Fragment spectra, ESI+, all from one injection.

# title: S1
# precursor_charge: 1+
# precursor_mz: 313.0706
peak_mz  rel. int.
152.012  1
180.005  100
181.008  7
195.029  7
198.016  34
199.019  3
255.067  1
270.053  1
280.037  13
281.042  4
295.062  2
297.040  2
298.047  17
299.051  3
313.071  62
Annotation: C17H13O6+; most likely C17H12O6 as [M+H]+. No structure assigned. Retention time: 5.3 min.
Annotated peaks: 313.071 = C17H13O6+ precursor; 298.047 = C16H10O6+•; 198.016 = C8H6O6+•; 195.029 = C9H7O5+
Candidates for C17H12O6 [M+H]+, with the chance of each: Betavulgarin, COc1c2c(cc3occ(-c4ccccc4O)c(=O)c13)OCO2 (0.49); none of these (0.51)

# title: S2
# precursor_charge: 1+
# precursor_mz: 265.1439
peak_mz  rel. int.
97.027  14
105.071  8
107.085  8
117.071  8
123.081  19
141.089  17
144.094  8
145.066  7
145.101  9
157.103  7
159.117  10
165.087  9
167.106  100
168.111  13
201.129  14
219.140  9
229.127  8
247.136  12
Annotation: C15H21O4+; most likely C15H20O4 as [M+H]+. No structure assigned. Retention time: 4.2 min.
Annotated peaks: 167.106 = C10H15O2+ (C5H6O2 lost); 159.117 = C12H15+; 145.101 = C11H13+; 123.081 = C8H11O+; 117.071 = C9H9+; 107.085 = C8H11+; 105.071 = C8H9+

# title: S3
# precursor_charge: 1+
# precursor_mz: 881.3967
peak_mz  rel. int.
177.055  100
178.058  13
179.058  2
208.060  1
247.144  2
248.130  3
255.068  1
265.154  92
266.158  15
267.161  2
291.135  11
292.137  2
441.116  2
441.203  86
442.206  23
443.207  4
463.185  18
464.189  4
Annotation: The ion is C48H57N4O12+. Retention time: 4.6 min.
Annotated peaks: 441.203 = C24H29N2O6+; 291.135 = C15H19N2O4+; 265.154 = C14H21N2O3+; 177.055 = C10H9O3+

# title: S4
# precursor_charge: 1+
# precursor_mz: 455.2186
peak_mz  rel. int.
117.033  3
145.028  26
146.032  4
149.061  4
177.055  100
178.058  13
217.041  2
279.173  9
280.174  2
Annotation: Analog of Diferuloyl putrescine (COc1cc(C=CC(=O)NCCCCNC(=O)C=Cc2ccc(O)c(OC)c2)ccc1O); mass difference +14.0157, +CH2. Likely C25H30N2O6, observed as [M+H]+. Probably one more CH2 (methylated form or homolog); the site is not known. The formula is firmer than the structure. Retention time: 4.7 min.
Annotated peaks: 177.055 = C10H9O3+; 149.061 = C9H9O2+; 145.028 = C9H5O2+; 117.033 = C8H5O+

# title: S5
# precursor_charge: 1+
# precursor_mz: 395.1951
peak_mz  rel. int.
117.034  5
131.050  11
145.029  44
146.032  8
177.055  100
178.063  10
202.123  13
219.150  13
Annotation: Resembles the [M+H]+ spectrum of Diferuloyl putrescine (COc1cc(C=CC(=O)NCCCCNC(=O)C=Cc2ccc(O)c(OC)c2)ccc1O, m/z 441.2020); the precursor differs by -CH2O2. Likely C23H26N2O4, observed as [M+H]+. The scaffold is a hypothesis. Retention time: 5.1 min.
Annotated peaks: 219.150 = C13H19N2O+; 202.123 = C13H16NO+; 178.063 = C10H10O3+•; 177.055 = C10H9O3+; 145.029 = C9H5O2+; 131.050 = C9H7O+; 117.034 = C8H5O+

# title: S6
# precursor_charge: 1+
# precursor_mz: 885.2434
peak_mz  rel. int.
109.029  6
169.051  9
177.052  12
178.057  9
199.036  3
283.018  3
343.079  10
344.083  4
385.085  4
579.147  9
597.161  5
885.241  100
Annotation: COc1cc(C=CC(=O)OCC2OC(COC(C)=O)(OC3OC(COC(C)=O)C(OC(C)=O)C(O)C3OC(C)=O)C(OC(=O)C=Cc3ccc(O)c(OC)c3)C2O)ccc1O or a close isomer (C40H46O21, [M+Na]+). Class: Carboxylic acids and derivatives. Retention time: 5.6 min.
Annotated peaks: 885.241 = C40H46NaO21+ precursor; 579.147 = C28H28NaO12+; 343.079 = C16H16NaO7+; 199.036 = C10H8NaO3+; 177.052 = C8H10NaO3+; 109.029 = C6H5O2+
Candidates for C40H46O21 [M+Na]+, with the chance of each: COc1cc(C=CC(=O)OCC2OC(COC(C)=O)(OC3OC(COC(C)=O)C(OC(C)=O)C(O)C3OC(C)=O)C(OC(=O)C=Cc3ccc(O)c(OC)c3)C2O)ccc1O (0.32); COc1cc(C=CC(=O)OCC2OC(COC(C)=O)(OC3OC(COC(C)=O)C(O)C(OC(C)=O)C3OC(C)=O)C(OC(=O)C=Cc3ccc(O)c(OC)c3)C2O)ccc1O (0.13); COc1cc(C=CC(=O)OCC2OC(COC(C)=O)(OC3OC(COC(C)=O)C(OC(C)=O)C(OC(C)=O)C3O)C(OC(=O)C=Cc3ccc(O)c(OC)c3)C2O)ccc1O (0.09); COc1cc(C=CC(=O)OCC2OC(CO)(OC3OC(COC(C)=O)C(OC(C)=O)C(OC(C)=O)C3OC(C)=O)C(OC(=O)C=Cc3ccc(O)c(OC)c3)C2O)ccc1O (0.03); none of these (0.43)

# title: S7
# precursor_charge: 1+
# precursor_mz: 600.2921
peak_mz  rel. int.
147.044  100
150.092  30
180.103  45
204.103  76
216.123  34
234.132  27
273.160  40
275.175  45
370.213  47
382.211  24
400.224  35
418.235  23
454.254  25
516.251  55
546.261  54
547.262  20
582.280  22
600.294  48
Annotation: C31H42N3O9+; most likely C31H41N3O9 as [M+H]+. No structure assigned. Retention time: 3.8 min.
Annotated peaks: 600.294 = C31H42N3O9+ precursor; 582.280 = C31H40N3O8+ (H2O lost); 546.261 = C31H36N3O6+ (3 H2O lost); 516.251 = C30H34N3O5+ (CH8O4 lost); 454.254 = C22H36N3O7+; 418.235 = C22H32N3O5+; 400.224 = C22H30N3O4+; 382.211 = C19H30N2O6+•; 370.213 = C21H28N3O3+; 275.175 = C16H23N2O2+; 273.160 = C16H21N2O2+; 216.123 = C10H18NO4+; 204.103 = C12H14NO2+; 180.103 = C10H14NO2+; 150.092 = C9H12NO+; 147.044 = C9H7O2+
Candidates for C31H41N3O9 [M+H]+, with the chance of each: O=C(C=Cc1ccc(O)cc1)NCCCN(CCCCNCC(=O)C(O)C(O)C(O)CO)C(=O)C=Cc1ccc(O)cc1 (in silico) (0.14); none of these (0.86)

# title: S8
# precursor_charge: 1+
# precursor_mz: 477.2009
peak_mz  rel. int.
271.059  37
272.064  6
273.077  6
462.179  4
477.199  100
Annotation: C25H30N2NaO6+; most likely C25H30N2O6 as [M+Na]+. No structure assigned. Class: Cinnamic acids and derivatives. Another ion of the same compound would help confirm this. Retention time: 4.7 min.
Annotated peaks: 477.199 = C25H30N2NaO6+ precursor; 273.077 = C15H13O5+; 271.059 = C13H12NaO5+

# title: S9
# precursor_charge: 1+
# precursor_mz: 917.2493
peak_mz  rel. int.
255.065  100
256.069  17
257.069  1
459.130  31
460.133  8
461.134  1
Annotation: The ion is C46H45O20+. Retention time: 4.2 min.
Annotated peaks: 459.130 = C23H23O10+; 255.065 = C15H11O4+

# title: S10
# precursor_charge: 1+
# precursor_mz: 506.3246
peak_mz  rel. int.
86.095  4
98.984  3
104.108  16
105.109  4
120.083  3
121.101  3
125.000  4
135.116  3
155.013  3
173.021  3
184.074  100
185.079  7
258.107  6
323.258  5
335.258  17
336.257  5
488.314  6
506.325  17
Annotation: [M+H]+ of LPC 17:2, C25H48NO7P (rule-based lipid annotation). Double-bond position and branching are not determined. Retention time: 6.5 min.
Annotated peaks: 506.325 = C25H49NO7P+ precursor; 488.314 = C25H47NO6P+ (H2O lost); 335.258 = C21H35O3+; 323.258 = C20H35O3+; 184.074 = C5H15NO4P+

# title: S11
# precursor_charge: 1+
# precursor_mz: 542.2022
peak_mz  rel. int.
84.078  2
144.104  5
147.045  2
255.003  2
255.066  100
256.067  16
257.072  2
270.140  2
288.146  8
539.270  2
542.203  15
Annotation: The ion is C28H32NO10+. Class: Isoflavonoids. Retention time: 3.7 min.
Annotated peaks: 542.203 = C28H32NO10+ precursor; 288.146 = C13H22NO6+; 255.066 = C15H11O4+

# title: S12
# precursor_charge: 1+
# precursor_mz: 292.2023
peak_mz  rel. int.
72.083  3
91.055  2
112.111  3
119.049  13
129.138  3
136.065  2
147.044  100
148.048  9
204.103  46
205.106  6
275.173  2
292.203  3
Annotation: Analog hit: a known compound | NCCCCNCCCNC(=O)C=Cc1ccccc1 | [M+H]+ | delta +15.9949 | +O. Ion C16H26N3O2+, neutral C16H25N3O2. Treat the relationship as a lead only. Retention time: 3.8 min.
Annotated peaks: 292.203 = C16H26N3O2+ precursor; 204.103 = C12H14NO2+ (C4H12N2 lost); 147.044 = C9H7O2+; 119.049 = C8H7O+

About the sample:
Source given for the study: food metagenome
MS platform: maXis
Run details: extract: ethanol-water (19:1); method: C18 reverse phase UHPLC, ESI positive, Bruker maXis impact HD; food category: food_source_plant; setting: solid material, frozen; material: Grain_mixtures_zoo_foods_soy_base
Study: GFOP - Food - Beverage - Data set 1
MassIVE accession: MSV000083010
